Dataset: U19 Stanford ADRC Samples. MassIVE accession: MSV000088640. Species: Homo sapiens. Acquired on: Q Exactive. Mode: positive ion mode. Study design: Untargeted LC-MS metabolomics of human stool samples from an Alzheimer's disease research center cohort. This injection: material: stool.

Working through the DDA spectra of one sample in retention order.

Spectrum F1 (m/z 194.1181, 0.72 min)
58.0656  3% C3H8N+ loss of C8H8O2;
87.0442  10% C4H7O2+ loss of C7H9N;
89.0598  19%;
94.0652  5% C6H8N+ loss of C5H8O2;
96.0444  9% C5H6NO+ loss of C6H10O;
101.0598  5% C5H9O2+ loss of C6H7N;
109.9587  3%;
125.0713  4%;
133.0862  6%;
135.0444  8% C8H7O2+ loss of C3H9N;
148.1123  5% C10H14N+ loss of CH2O2;
150.0914  6% C9H12NO+ loss of C2H4O;
168.0657  3%;
170.9734  3%;
176.0707  4%;
176.1071  5% C11H14NO+ loss of H2O;
178.0864  12% C10H12NO2+ loss of CH4;
194.1180  100% C11H16NO2+ precursor
Which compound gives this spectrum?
The ion is C11H16NO2+.

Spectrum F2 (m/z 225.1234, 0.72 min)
55.0552  2%;
70.0659  5% C4H8N+ loss of C7H9NO3;
82.0658  5% C5H8N+ loss of C6H9NO3;
84.0450  7% C4H6NO+ loss of C7H11NO2;
101.0598  6% C5H9O2+ loss of C6H8N2O;
107.0605  6% C6H7N2+ loss of C5H10O3;
108.0445  4%;
116.0708  13% C5H10NO2+ loss of C6H7NO;
125.0712  2%;
126.0551  3%;
165.0548  6% C9H9O3+ loss of C2H8N2;
180.0657  5% C9H10NO3+ loss of C2H7N;
181.0975  2%;
189.1026  9% C11H13N2O+ loss of 2 H2O;
207.1131  100% C11H15N2O2+ loss of H2O;
208.0972  2%;
208.1167  12%;
225.1233  22% C11H17N2O3+ precursor
Annotation?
Likely formula C11H16N2O3 ([M+H]+, ion C11H17N2O3+).

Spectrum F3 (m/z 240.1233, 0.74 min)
70.0655  5% C4H8N+ loss of C8H10O4;
71.0495  9% C4H7O+ loss of C8H11NO3;
87.0441  19% C4H7O2+ loss of C8H11NO2;
95.0492  5% C6H7O+ loss of C6H11NO3;
108.0446  5% C6H6NO+ loss of C6H12O3;
122.0601  6% C7H8NO+ loss of C5H10O3;
124.0759  32% C7H10NO+ loss of C5H8O3;
140.0346  5% C6H6NO3+ loss of C6H12O;
152.0711  5% C8H10NO2+ loss of C4H8O2;
160.0756  8% C10H10NO+ loss of C2H8O3;
175.0967  20% C8H15O4+ loss of C4H3N;
194.0814  5% C10H12NO3+ loss of C2H6O;
194.1179  9% C11H16NO2+ loss of CH2O2;
198.0764  5% C9H12NO4+ loss of C3H6;
222.0763  7%;
222.1132  9% C12H16NO3+ loss of H2O;
224.0915  5% C11H14NO4+ loss of CH4;
240.1232  100% C12H18NO4+ precursor
Identity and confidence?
Likely formula C12H17NO4 ([M+H]+, ion C12H18NO4+).

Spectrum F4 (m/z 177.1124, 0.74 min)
55.0183  2%;
79.0544  1%;
81.0337  5% C5H5O+ loss of C3H12O3;
81.0701  6% C6H9+ loss of C2H8O4;
91.0543  1%;
95.0856  7% C7H11+ loss of CH6O4;
97.0649  100% C6H9O+ loss of C2H8O3;
98.0682  7%;
119.0493  2%;
123.0806  9% C8H11O+ loss of 3 H2O;
124.0840  1%;
128.9510  2%;
131.9745  2%;
141.0913  79% C8H13O2+ loss of 2 H2O;
142.0946  9%;
160.0758  2%
Annotation?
Likely formula C8H16O4 ([M+H]+, ion C8H17O4+).
Ranked candidates for C8H16O4 [M+H]+: CC(O)C1(O)CCC(O)OC1C (in silico): 18%; 2,3-Dihydropyrenophorolic acid, CC(O)CCC(O)CCC(=O)O: 4%; none of these: 78%

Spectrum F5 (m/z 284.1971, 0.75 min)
70.0655  9% C4H8N+;
81.0338  4% C5H5O+;
81.0449  17% C4H5N2+;
84.0809  8% C5H10N+;
95.0604  6% C5H7N2+ loss of C9H19NO3;
107.0605  20% C6H7N2+ loss of C8H19NO3;
116.0707  10% C5H10NO2+ loss of C9H16N2O;
124.0872  27% C6H10N3+ loss of C8H16O3;
125.0712  25% C6H9N2O+ loss of C8H17NO2;
142.0978  30% C6H12N3O+ loss of C8H14O2;
153.0409  6%;
183.1132  6% C9H15N2O2+ loss of C5H11NO;
208.0607  6%;
222.0764  5%;
248.1758  29% C14H22N3O+ loss of 2 H2O;
266.1864  100% C14H24N3O2+ loss of H2O;
267.1900  17%;
284.1972  68% C14H26N3O3+ precursor
What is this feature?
Likely formula C14H25N3O3 ([M+H]+, ion C14H26N3O3+).
Ranked candidates for C14H25N3O3 [M+H]+: CCCCCC(O)CC(=O)NC(CO)Cc1cnc[nH]1 (in silico): 6%; O=C(CCCCCCCO)NC(CO)Cc1cnc[nH]1 (in silico): 3%; CCC(O)CCCCC(=O)NC(CO)Cc1cnc[nH]1 (in silico): 3%; none of these: 88%

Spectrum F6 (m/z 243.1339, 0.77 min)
84.0445  11% C4H6NO+ loss of C7H13NO3;
86.0966  15% C5H12N+ loss of C6H7NO4;
87.0442  15% C4H7O2+ loss of C7H12N2O2;
98.0965  100% C6H12N+ loss of C5H7NO4;
100.0757  19% C5H10NO+ loss of C6H9NO3;
100.1122  59% C6H14N+ loss of C5H5NO4;
108.0445  45% C6H6NO+ loss of C5H13NO3;
116.0709  11% C5H10NO2+ loss of C6H9NO2;
122.0603  30% C7H8NO+ loss of C4H11NO3;
123.0443  66% C7H7O2+ loss of C4H12N2O2;
126.0552  20% C6H8NO2+ loss of C5H11NO2;
140.1437  12% C9H18N+ loss of C2HNO4;
152.0708  22% C8H10NO2+ loss of C3H9NO2;
175.0968  17% C8H15O4+ loss of C3H4N2;
180.0658  70% C9H10NO3+ loss of C2H9NO;
198.0767  14% C9H12NO4+ loss of C2H7N;
227.0914  11%;
243.1337  67% C11H19N2O4+ precursor
What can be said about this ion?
Likely formula C11H18N2O4 ([M+H]+, ion C11H19N2O4+).

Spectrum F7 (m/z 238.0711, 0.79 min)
101.0598  1%;
108.0444  1%;
122.0602  1%;
147.0442  1%;
150.0552  2%;
164.0707  11% C9H10NO2+ loss of C2H2O3;
165.0741  1%;
174.0554  2%;
192.0659  100% C10H10NO3+ loss of CH2O2;
192.1022  46%;
193.0694  13%;
193.1057  6%;
220.0607  1%;
220.0970  15%;
221.1005  2%;
221.1288  1%;
238.0712  34% C11H12NO5+ precursor
What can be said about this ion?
Likely formula C11H11NO5 ([M+H]+, ion C11H12NO5+).

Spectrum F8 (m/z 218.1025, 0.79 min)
71.0494  10% C4H7O+ loss of C5H9NO4;
72.0811  4%;
81.0337  5% C5H5O+ loss of C4H11NO4;
84.0445  37% C4H6NO+ loss of C5H10O4;
90.0550  5% C3H8NO2+ loss of C6H8O3;
102.0551  25% C4H8NO2+ loss of C5H8O3;
119.0607  4%;
121.0650  3%;
125.0236  12% C6H5O3+ loss of C3H11NO2;
127.0392  6% C6H7O3+ loss of C3H9NO2;
130.0502  100% C5H8NO3+ loss of C4H8O2;
131.0535  6%;
143.0707  3%;
148.0607  59% C5H10NO4+ loss of C4H6O;
167.0705  5%;
172.1333  9%;
174.1028  4%;
185.0812  12%
Best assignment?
Likely formula C9H15NO5 ([M+H]+, ion C9H16NO5+). Class: Carboxylic acids and derivatives.
Ranked candidates for C9H15NO5 [M+H]+: 2-(butanoylamino)pentanedioic acid, CCCC(=O)NC(CCC(=O)O)C(=O)O: 42%; none of these: 58%

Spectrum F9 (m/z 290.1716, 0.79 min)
69.0451  15% C3H5N2+;
70.0655  82% C4H8N+;
74.0603  44% C3H8NO+;
81.0337  41% C5H5O+;
86.0602  51% C4H8NO+;
86.0965  70% C5H12N+;
96.0444  13% C5H6NO+ loss of C7H18N2O4;
113.0711  52% C5H9N2O+ loss of C7H15NO4;
131.0818  100% C5H11N2O2+ loss of C7H13NO3;
132.1023  62% C6H14NO2+ loss of C6H10N2O3;
137.0600  18% C8H9O2+ loss of C4H15N3O3;
159.0766  75% C6H11N2O3+ loss of C6H13NO2;
202.0537  44%;
210.1126  15% C11H16NO3+ loss of CH8N2O2;
256.0638  13%;
272.1281  15%;
272.1608  22% C12H22N3O4+ loss of H2O;
274.0744  16%
Best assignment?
Likely formula C12H23N3O5 ([M+H]+, ion C12H24N3O5+).
Ranked candidates for C12H23N3O5 [M+H]+: Gly-Thr-Leu, CC(C)CC(NC(=O)C(NC(=O)CN)C(C)O)C(=O)O: 14%; Gly-Thr-Ile, CCC(C)C(NC(=O)C(NC(=O)CN)C(C)O)C(=O)O: 3%; none of these: 83%

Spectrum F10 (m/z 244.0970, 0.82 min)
98.0965  1%;
100.1121  1%;
108.0444  8% C6H6NO+ loss of C8H8O2;
122.0602  5% C7H8NO+ loss of C7H6O2;
123.0442  11% C7H7O2+ loss of C7H7NO;
124.0476  1%;
126.0552  3% C6H8NO2+ loss of C8H6O;
134.0602  1% C8H8NO+ loss of C6H6O2;
140.1438  1%;
244.0969  100% C14H14NO3+ precursor
Which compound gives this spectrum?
Likely formula C14H13NO3 ([M+H]+, ion C14H14NO3+).

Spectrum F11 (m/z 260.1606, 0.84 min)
81.0337  17% C5H5O+ loss of C6H17N3O3;
84.0445  5% C4H6NO+ loss of C7H16N2O3;
84.0809  5% C5H10N+ loss of C6H12N2O4;
86.0965  77% C5H12N+ loss of C6H10N2O4;
87.0998  5%;
99.0441  5% C5H7O2+ loss of C6H15N3O2;
101.0711  100% C4H9N2O+ loss of C7H13NO3;
102.0745  4%;
129.0661  50% C5H9N2O2+ loss of C6H13NO2;
132.1022  87% C6H14NO2+ loss of C5H8N2O2;
133.1055  5%;
196.0975  4% C10H14NO3+ loss of CH8N2O;
197.1293  7% C10H17N2O2+ loss of CH5NO2;
203.1394  6% C9H19N2O3+ loss of C2H3NO;
216.1020  5%;
233.0923  5%;
242.0814  8%;
242.1501  6% C11H20N3O3+ loss of H2O
Annotation?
Likely formula C11H21N3O4 ([M+H]+, ion C11H22N3O4+). Class: Carboxylic acids and derivatives.

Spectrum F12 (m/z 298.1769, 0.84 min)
70.0654  10% C4H8N+;
81.0449  23% C4H5N2+;
84.0809  8% C5H10N+;
107.0606  18% C6H7N2+ loss of C8H17NO4;
116.0707  11% C5H10NO2+ loss of C9H14N2O2;
124.0871  19% C6H10N3+ loss of C8H14O4;
125.0712  28% C6H9N2O+ loss of C8H15NO3;
140.0709  10% C7H10NO2+ loss of C7H14N2O2;
142.0977  20% C6H12N3O+ loss of C8H12O3;
154.1228  13% C9H16NO+ loss of C5H8N2O3;
234.1124  10% C13H16NO3+ loss of CH8N2O;
240.0891  14%;
262.1551  15% C14H20N3O2+ loss of 2 H2O;
279.1350  7%;
280.1181  11%;
280.1656  100% C14H22N3O3+ loss of H2O;
281.1700  15%;
298.1773  68% C14H24N3O4+ precursor
What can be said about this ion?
Likely formula C14H23N3O4 ([M+H]+, ion C14H24N3O4+). Class: Fatty Acyls.
Ranked candidates for C14H23N3O4 [M+H]+: O=C(O)CCCCCCC(=O)NC(CO)Cc1cnc[nH]1 (in silico): 20%; none of these: 80%
